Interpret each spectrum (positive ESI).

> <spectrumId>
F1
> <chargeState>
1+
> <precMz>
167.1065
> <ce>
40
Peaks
55.0185: 75 C3H3O+ (loss of C7H12O) | 55.0549: 106 C4H7+ (loss of C6H8O2) | 67.0547: 277 C5H7+ (loss of C5H8O2) | 69.0702: 219 C5H9+ (loss of C5H6O2) | 79.0546: 695 C6H7+ (loss of C4H8O2) | 81.0703: 130 C6H9+ (loss of C4H6O2) | 82.9450: 54 | 83.0495: 217 C5H7O+ (loss of C5H8O) | 83.0608: 69 | 85.0287: 48 C4H5O2+ (loss of C6H10)
91.0546: 148 C7H7+ (loss of C3H8O2) | 93.0701: 622 C7H9+ (loss of C3H6O2) | 95.0857: 113 C7H11+ (loss of C3H4O2) | 97.0650: 103 C6H9O+ (loss of C4H6O) | 105.0697: 109 C8H9+ (loss of C2H6O2) | 107.0498: 46 C7H7O+ (loss of C3H8O) | 107.0857: 868 C8H11+ (loss of C2H4O2) | 108.0886: 67 | 119.0856: 86 C9H11+ (loss of CH4O2) | 121.1012: 999 C9H13+ (loss of CH2O2)
122.1053: 85 | 123.0796: 213 C8H11O+ (loss of C2H4O) | 131.0851: 331 C10H11+ (loss of 2 H2O) | 132.0890: 38 | 139.1121: 101 C9H15O+ (loss of CO) | 149.0232: 276 | 149.0957: 460 C10H13O+ (loss of H2O) | 167.1069: 377 C10H15O2+ precursor
ID: The ion is C10H15O2+. Observed at 416 s.

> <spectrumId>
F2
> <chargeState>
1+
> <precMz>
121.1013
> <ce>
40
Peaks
55.0548: 105 C4H7+ (loss of C5H6) | 67.0547: 240 C5H7+ (loss of C4H6) | 77.0393: 53 C6H5+ (loss of C3H8) | 79.0546: 654 C6H7+ (loss of C3H6) | 80.0575: 34 | 91.0545: 131 C7H7+ (loss of C2H6) | 93.0701: 999 C7H9+ (loss of C2H4) | 94.0736: 88 | 95.0495: 54 | 105.0699: 131 C8H9+ (loss of CH4)
121.1011: 635 C9H13+ precursor
ID: The ion is C9H13+. Possibly formed in the source. Observed at 416 s.

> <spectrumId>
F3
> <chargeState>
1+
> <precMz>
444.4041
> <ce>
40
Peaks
55.0547: 34 | 57.0704: 201 C4H9+ | 69.0703: 104 C5H9+ | 71.0859: 208 C5H11+ | 79.0547: 31 | 81.0703: 85 C6H9+ | 93.0701: 71 C7H9+ | 95.0857: 44 C7H11+ | 97.0651: 36 | 97.1015: 57 C7H13+
121.1011: 167 C9H13+ | 139.1115: 265 C9H15O+ | 185.1169: 285 C10H17O3+ | 203.1273: 999 C10H19O4+ | 204.1308: 79 | 315.2519: 93
ID: The ion is C26H54NO4+. Likely class: Fatty Acyls. Observed at 417 s.

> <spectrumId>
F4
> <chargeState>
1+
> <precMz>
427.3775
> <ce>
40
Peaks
55.0548: 59 C4H7+ | 57.0704: 251 C4H9+ | 67.0547: 35 | 69.0703: 153 C5H9+ | 71.0860: 237 C5H11+ | 79.0546: 43 C6H7+ | 81.0703: 121 C6H9+ | 83.0495: 36 | 93.0701: 110 C7H9+ | 95.0858: 57 C7H11+
97.0650: 57 C6H9O+ | 97.1014: 93 C7H13+ | 111.1169: 40 | 121.1012: 236 C9H13+ | 139.1115: 329 C9H15O+ | 185.1169: 449 C10H17O3+ | 186.1205: 31 | 203.1273: 999 C10H19O4+ | 204.1306: 73
ID: Ion C26H51O4+, likely [M+H]+ of C26H50O4; structure open. Likely class: Fatty Acyls. Observed at 417 s.
Candidates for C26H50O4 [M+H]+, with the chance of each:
- bis (2ethylhexyl) sebacate, CCCCC(CC)COC(=O)CCCCCCCCC(=O)OCC(CC)CCCC, p=0.11
- Dioctyl sebacate, CCCCCCCCOC(=O)CCCCCCCCC(=O)OCCCCCCCC, p=0.08
- something else, p=0.81

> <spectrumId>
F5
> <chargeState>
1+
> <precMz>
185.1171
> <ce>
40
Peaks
55.0185: 38 | 55.0548: 540 C4H7+ (loss of C6H10O3) | 57.0341: 33 | 57.0704: 47 C4H9+ (loss of C6H8O3) | 59.0499: 31 | 67.0548: 192 C5H7+ (loss of C5H10O3) | 69.0339: 33 | 69.0703: 999 C5H9+ (loss of C5H8O3) | 70.0737: 46 | 73.0653: 40
79.0546: 261 C6H7+ (loss of C4H10O3) | 81.0703: 416 C6H9+ (loss of C4H8O3) | 83.0496: 141 C5H7O+ (loss of C5H10O2) | 91.0545: 37 | 93.0701: 484 C7H9+ (loss of C3H8O3) | 94.0734: 32 | 95.0857: 279 C7H11+ (loss of C3H6O3) | 97.0650: 235 C6H9O+ (loss of C4H8O2) | 97.1014: 336 C7H13+ (loss of C3H4O3) | 107.0859: 57 C8H11+ (loss of C2H6O3)
111.1167: 92 C8H15+ (loss of C2H2O3) | 121.1012: 492 C9H13+ (loss of CH2O2 + H2O) | 122.1052: 32 | 131.0862: 43 C10H11+ (loss of 3 H2O) | 139.1113: 233 C9H15O+ (loss of CH2O2)
ID: The ion is C10H17O3+. Possibly formed in the source. Observed at 418 s.

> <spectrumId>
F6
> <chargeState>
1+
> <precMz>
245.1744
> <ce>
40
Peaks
55.0546: 112 C4H7+ (loss of C9H18O4) | 57.0702: 44 C4H9+ (loss of C9H16O4) | 67.0544: 95 C5H7+ (loss of C8H18O4) | 69.0703: 272 C5H9+ (loss of C8H16O4) | 79.0543: 97 C6H7+ (loss of C7H18O4) | 81.0703: 223 C6H9+ (loss of C7H16O4) | 83.0494: 38 | 91.0544: 65 C7H7+ (loss of C6H18O4) | 93.0702: 218 C7H9+ (loss of C6H16O4) | 95.0858: 144 C7H11+ (loss of C6H14O4)
97.0647: 72 C6H9O+ (loss of C7H16O3) | 97.1014: 116 C7H13+ (loss of C6H12O4) | 105.0697: 66 C8H9+ (loss of C5H16O4) | 107.0854: 70 C8H11+ (loss of C5H14O4) | 111.1165: 64 C8H15+ (loss of C5H10O4) | 119.0857: 54 C9H11+ (loss of C4H14O4) | 121.1012: 334 C9H13+ (loss of C4H12O4) | 133.1010: 101 C10H13+ (loss of C3H12O4) | 135.1164: 37 | 139.1114: 371 C9H15O+ (loss of C4H10O3)
147.1165: 55 C11H15+ (loss of C2H10O4) | 149.0952: 30 | 161.1313: 74 | 175.1481: 38 | 185.1161: 259 | 203.1272: 999 C10H19O4+ (loss of C3H6) | 204.1305: 101
ID: Ion C13H25O4+, likely [M+H]+ of C13H24O4; structure open. Observed at 418 s.

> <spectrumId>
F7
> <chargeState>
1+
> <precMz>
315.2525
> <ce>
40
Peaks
55.0548: 85 C4H7+ | 57.0704: 263 C4H9+ | 67.0548: 47 C5H7+ | 69.0703: 224 C5H9+ | 71.0860: 248 C5H11+ | 79.0546: 67 C6H7+ | 81.0701: 131 C6H9+ | 83.0490: 42 C5H7O+ | 93.0701: 133 C7H9+ | 95.0857: 73 C7H11+
97.0649: 90 C6H9O+ | 97.1013: 116 C7H13+ | 111.1173: 49 C8H15+ | 121.1010: 255 C9H13+ (loss of C9H22O4) | 139.1113: 354 C9H15O+ (loss of C9H20O3) | 149.0953: 35 | 185.1170: 258 C10H17O3+ (loss of C8H18O) | 203.1273: 999 C10H19O4+ (loss of C8H16) | 204.1310: 72
ID: Ion C18H35O4+, likely [M+H]+ of C18H34O4; structure open. Likely class: Fatty Acyls. Observed at 418 s.
Candidates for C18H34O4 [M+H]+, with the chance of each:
- 10-(2-ethylhexoxy)-10-oxodecanoic acid, CCCCC(CC)COC(=O)CCCCCCCCC(=O)O, p=0.13
- Dibutyl sebacate, CCCCOC(=O)CCCCCCCCC(=O)OCCCC, p=0.10
- 10-octoxy-10-oxodecanoic acid, CCCCCCCCOC(=O)CCCCCCCCC(=O)O, p=0.05
- something else, p=0.72

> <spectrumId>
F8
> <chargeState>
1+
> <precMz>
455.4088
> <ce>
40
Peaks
55.0550: 44 C4H7+ | 57.0705: 210 C4H9+ | 59.0496: 177 C3H7O+ | 67.0548: 49 C5H7+ | 69.0706: 94 C5H9+ | 71.0858: 211 C5H11+ | 81.0702: 66 C6H9+ | 83.0861: 93 C6H11+ | 87.0449: 41 C4H7O2+ | 89.0600: 503
93.0705: 67 C7H9+ | 97.0650: 45 C6H9O+ | 107.0857: 52 C8H11+ | 111.0809: 33 | 129.0921: 39 | 147.1014: 237 C7H15O3+ | 149.1324: 223 C11H17+ | 159.1176: 34 | 167.1421: 114 | 205.1442: 84 C10H21O4+
213.1483: 156 C12H21O3+ | 231.1587: 999 C12H23O4+ | 232.1632: 92 | 303.0876: 34
ID: Ion C28H55O4+, likely [M+H]+ of C28H54O4; structure open. Likely class: Fatty Acyls. Observed at 426 s.
Candidates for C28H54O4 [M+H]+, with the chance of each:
- bis(2-ethylhexyl) dodecanedioate, CCCCC(CC)COC(=O)CCCCCCCCCCC(=O)OCC(CC)CCCC, p=0.15
- 12-hexadecoxy-12-oxododecanoic acid, CCCCCCCCCCCCCCCCOC(=O)CCCCCCCCCCC(=O)O, p=0.04
- something else, p=0.81

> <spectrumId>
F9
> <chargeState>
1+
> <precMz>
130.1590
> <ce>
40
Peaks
88.1124: 903 C5H14N+ (loss of C3H6) | 89.1157: 49 | 130.1589: 999 C8H20N+ precursor
ID: The ion is C8H20N+. Likely class: Organonitrogen compounds. Observed at 439 s.

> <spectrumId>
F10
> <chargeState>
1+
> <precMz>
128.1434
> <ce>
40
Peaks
55.0547: 82 C4H7+ (loss of C4H11N) | 58.0654: 46 C3H8N+ (loss of C5H10) | 60.0447: 73 | 69.0703: 476 C5H9+ (loss of C3H9N) | 70.0737: 24 | 72.0805: 21 C4H10N+ (loss of C4H8) | 82.0658: 23 | 83.0856: 53 C6H11+ (loss of C2H7N) | 86.0966: 46 C5H12N+ (loss of C3H6) | 112.0731: 25
112.0996: 473 | 128.1431: 999 C8H18N+ precursor
ID: The ion is C8H18N+. Observed at 447 s.

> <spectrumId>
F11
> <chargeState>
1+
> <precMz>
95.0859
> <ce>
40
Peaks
53.0393: 63 C4H5+ (loss of C3H6) | 55.0548: 261 C4H7+ (loss of C3H4) | 63.0230: 90 | 65.0389: 36 C5H5+ (loss of C2H6) | 67.0547: 830 C5H7+ (loss of C2H4) | 68.0580: 44 | 71.0295: 41 | 72.0284: 104 | 77.0393: 38 | 93.0698: 104
95.0857: 999 C7H11+ precursor
ID: The ion is C7H11+. Observed at 447 s.
Candidates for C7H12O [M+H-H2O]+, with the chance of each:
- 2E,4Z-Heptadien-1-ol, CCC=CC=CCO, p=0.13
- something else, p=0.87

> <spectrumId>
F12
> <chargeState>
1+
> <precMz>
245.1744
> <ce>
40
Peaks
55.0548: 179 C4H7+ (loss of C9H18O4) | 57.0704: 124 C4H9+ (loss of C9H16O4) | 67.0548: 474 C5H7+ (loss of C8H18O4) | 69.0703: 500 C5H9+ (loss of C8H16O4) | 79.0547: 392 C6H7+ (loss of C7H18O4) | 81.0700: 754 C6H9+ (loss of C7H16O4) | 91.0547: 544 C7H7+ (loss of C6H18O4) | 93.0700: 612 C7H9+ (loss of C6H16O4) | 95.0855: 562 C7H11+ (loss of C6H14O4) | 97.1014: 132 C7H13+ (loss of C6H12O4)
105.0707: 456 C8H9+ (loss of C5H16O4) | 107.0855: 328 C8H11+ (loss of C5H14O4) | 109.1012: 201 C8H13+ (loss of C5H12O4) | 112.8959: 662 | 119.0853: 483 C9H11+ (loss of C4H14O4) | 121.1009: 668 C9H13+ (loss of C4H12O4) | 123.1170: 152 C9H15+ (loss of C4H10O4) | 133.1010: 697 C10H13+ (loss of C3H12O4) | 135.1170: 287 C10H15+ (loss of C3H10O4) | 139.1112: 410 C9H15O+ (loss of C4H10O3)
147.1161: 486 C11H15+ (loss of C2H10O4) | 149.1319: 248 C11H17+ (loss of C2H8O4) | 161.1319: 584 C12H17+ (loss of CH8O4) | 163.1473: 331 C12H19+ (loss of CH6O4) | 175.1467: 424 | 185.1167: 279 C10H17O3+ (loss of C3H8O) | 189.1631: 178 | 203.1271: 999 C10H19O4+ (loss of C3H6)
ID: Ion C13H25O4+, likely [M+H]+ of C13H24O4; structure open. Observed at 447 s.

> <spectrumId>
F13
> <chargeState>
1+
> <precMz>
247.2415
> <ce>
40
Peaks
55.0547: 69 C4H7+ (loss of C14H24) | 57.0704: 53 C4H9+ (loss of C14H22) | 67.0546: 157 C5H7+ (loss of C13H24) | 69.0704: 87 C5H9+ (loss of C13H22) | 71.0858: 18 C5H11+ (loss of C13H20) | 79.0546: 180 C6H7+ (loss of C12H24) | 81.0702: 230 C6H9+ (loss of C12H22) | 83.0856: 63 C6H11+ (loss of C12H20) | 91.0546: 34 C7H7+ (loss of C11H24) | 93.0702: 283 C7H9+ (loss of C11H22)
95.0857: 191 C7H11+ (loss of C11H20) | 97.1010: 26 C7H13+ (loss of C11H18) | 107.0856: 203 C8H11+ (loss of C10H20) | 109.1012: 95 C8H13+ (loss of C10H18) | 112.8958: 41 | 114.8926: 29 | 121.1012: 275 C9H13+ (loss of C9H18) | 123.1167: 34 C9H15+ (loss of C9H16) | 135.1167: 303 C10H15+ (loss of C8H16) | 136.1193: 30
137.1314: 22 | 149.1321: 171 C11H17+ (loss of C7H14) | 151.1474: 25 C11H19+ (loss of C7H12) | 163.1478: 95 C12H19+ (loss of C6H12) | 165.1639: 35 C12H21+ (loss of C6H10) | 177.1632: 53 C13H21+ (loss of C5H10) | 191.1805: 37 C14H23+ (loss of C4H8) | 247.2412: 999 C18H31+ precursor
ID: The ion is C18H31+. Observed at 448 s.

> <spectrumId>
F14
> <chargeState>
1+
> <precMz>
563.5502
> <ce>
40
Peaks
55.0549: 161 C4H7+ | 57.0702: 146 C4H9+ | 67.0547: 72 C5H7+ | 69.0703: 209 C5H9+ | 71.0859: 67 C5H11+ | 79.0545: 34 | 81.0700: 116 C6H9+ | 83.0859: 170 C6H11+ | 93.0701: 70 C7H9+ | 95.0859: 64 C7H11+
97.0643: 36 | 97.1010: 106 C7H13+ | 100.0755: 56 C5H10NO+ | 107.0859: 41 C8H11+ | 109.1011: 47 C8H13+ | 111.1172: 42 C8H15+ | 112.8959: 173 | 114.0913: 59 C6H12NO+ | 114.8928: 54 | 121.1014: 62 C9H13+
135.1168: 66 C10H15+ | 149.1331: 51 C11H17+ | 247.2437: 118 | 265.2523: 181 C18H33O+ | 282.2786: 999 C18H36NO+ | 282.3508: 45 | 283.2830: 126
ID: The ion is C36H71N2O2+. Likely class: Fatty Acyls. Observed at 448 s.

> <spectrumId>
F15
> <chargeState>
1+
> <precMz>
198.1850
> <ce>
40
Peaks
55.0548: 421 C4H7+ (loss of C8H17NO) | 57.0704: 244 C4H9+ (loss of C8H15NO) | 69.0702: 504 C5H9+ (loss of C7H15NO) | 71.0860: 110 C5H11+ (loss of C7H13NO) | 74.0968: 99 C4H12N+ (loss of C8H12O) | 80.9480: 126 | 81.0704: 198 C6H9+ (loss of C6H15NO) | 82.9455: 82 | 83.0859: 622 C6H11+ (loss of C6H13NO) | 86.0607: 110 C4H8NO+ (loss of C8H16)
93.0702: 128 C7H9+ (loss of C5H15NO) | 95.0860: 200 C7H11+ (loss of C5H13NO) | 97.0646: 152 C6H9O+ (loss of C6H15N) | 97.1014: 341 C7H13+ (loss of C5H11NO) | 100.0753: 202 C5H10NO+ (loss of C7H14) | 107.0860: 199 C8H11+ (loss of C4H13NO) | 109.1014: 88 C8H13+ (loss of C4H11NO) | 111.0805: 157 C7H11O+ (loss of C5H13N) | 111.1161: 120 C8H15+ (loss of C4H9NO) | 112.8958: 362
114.0911: 125 C6H12NO+ (loss of C6H12) | 121.1015: 125 C9H13+ (loss of C3H11NO) | 125.0957: 112 C8H13O+ (loss of C4H11N) | 128.1074: 81 C7H14NO+ (loss of C5H10) | 163.1482: 530 C12H19+ (loss of H2O + NH3) | 164.1522: 84 | 181.1582: 378 C12H21O+ (loss of NH3) | 198.1849: 999 C12H24NO+ precursor
ID: The ion is C12H24NO+. Likely class: Fatty Acyls. Observed at 449 s.
Candidates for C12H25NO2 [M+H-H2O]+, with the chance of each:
- 3-hydroxydodecanamide, CCCCCCCCCC(O)CC(N)=O, p=0.07
- CCCCCCC(O)CCCCC(N)=O (in silico), p=0.03
- something else, p=0.90

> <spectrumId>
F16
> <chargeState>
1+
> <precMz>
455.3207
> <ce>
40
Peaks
57.0341: 77 C3H5O+ | 59.0497: 382 C3H7O+ | 64.9920: 35 | 69.0707: 48 C5H9+ | 71.0860: 32 | 75.0588: 32 | 81.0711: 46 | 85.0655: 35 | 87.0445: 84 C4H7O2+ | 89.0601: 999 C4H9O2+
90.0636: 31 | 96.9211: 44 | 103.0745: 51 C5H11O2+ | 112.8960: 63 | 129.0910: 51 C7H13O2+ | 147.1015: 456 C7H15O3+ | 175.0374: 65 | 193.0481: 54 | 205.1428: 140 C10H21O4+ | 231.1592: 148 C12H23O4+
263.1876: 39 | 303.0661: 64 | 304.2595: 76 | 320.2448: 54 | 322.2549: 118 | 340.2692: 34 | 419.2473: 85 | 455.3172: 41 C22H47O9+ precursor
ID: Ion C22H47O9+, likely [M+H]+ of C22H46O9; structure open. Likely class: Organooxygen compounds. Observed at 450 s.

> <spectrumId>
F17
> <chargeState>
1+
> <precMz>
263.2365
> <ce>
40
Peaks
55.0548: 74 C4H7+ | 67.0547: 482 C5H7+ (loss of C13H24O) | 68.9826: 128 | 69.0703: 88 C5H9+ (loss of C13H22O) | 79.0547: 101 C6H7+ (loss of C12H24O) | 81.0702: 583 C6H9+ (loss of C12H22O) | 83.0860: 57 C6H11+ (loss of C12H20O) | 86.9931: 101 | 91.0537: 57 C7H7+ (loss of C11H24O) | 93.0700: 112 C7H9+ (loss of C11H22O)
95.0857: 542 C7H11+ (loss of C11H20O) | 107.0854: 71 C8H11+ (loss of C10H20O) | 109.1012: 303 C8H13+ (loss of C10H18O) | 110.0088: 68 | 121.1006: 80 C9H13+ (loss of C9H18O) | 123.1168: 122 C9H15+ (loss of C9H16O) | 128.0192: 99 | 133.1008: 59 C10H13+ (loss of C8H18O) | 135.1164: 55 C10H15+ (loss of C8H16O) | 137.1326: 58 C10H17+ (loss of C8H14O)
145.0087: 63 | 180.9156: 81 | 198.9256: 557 | 216.9364: 57 | 221.9416: 220 | 240.9733: 228 | 245.2261: 153 C18H29+ (loss of H2O) | 263.2363: 999 C18H31O+ precursor
ID: The ion is C18H31O+. This ion alone may not settle the call. Observed at 450 s.

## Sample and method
Organism or sample type: Homo sapiens
Instrument: Thermo Q Exactive HF-X Orbitrap
Study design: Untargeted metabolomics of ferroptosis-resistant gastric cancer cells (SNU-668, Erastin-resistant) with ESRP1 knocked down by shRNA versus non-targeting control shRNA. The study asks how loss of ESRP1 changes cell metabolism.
Sample metadata: strain: SNU-668 Erastin-resistant; material: gastric cancer cells; method: positive ion mode; genotype: non-targeting control shRNA; sample source: NC5
Title: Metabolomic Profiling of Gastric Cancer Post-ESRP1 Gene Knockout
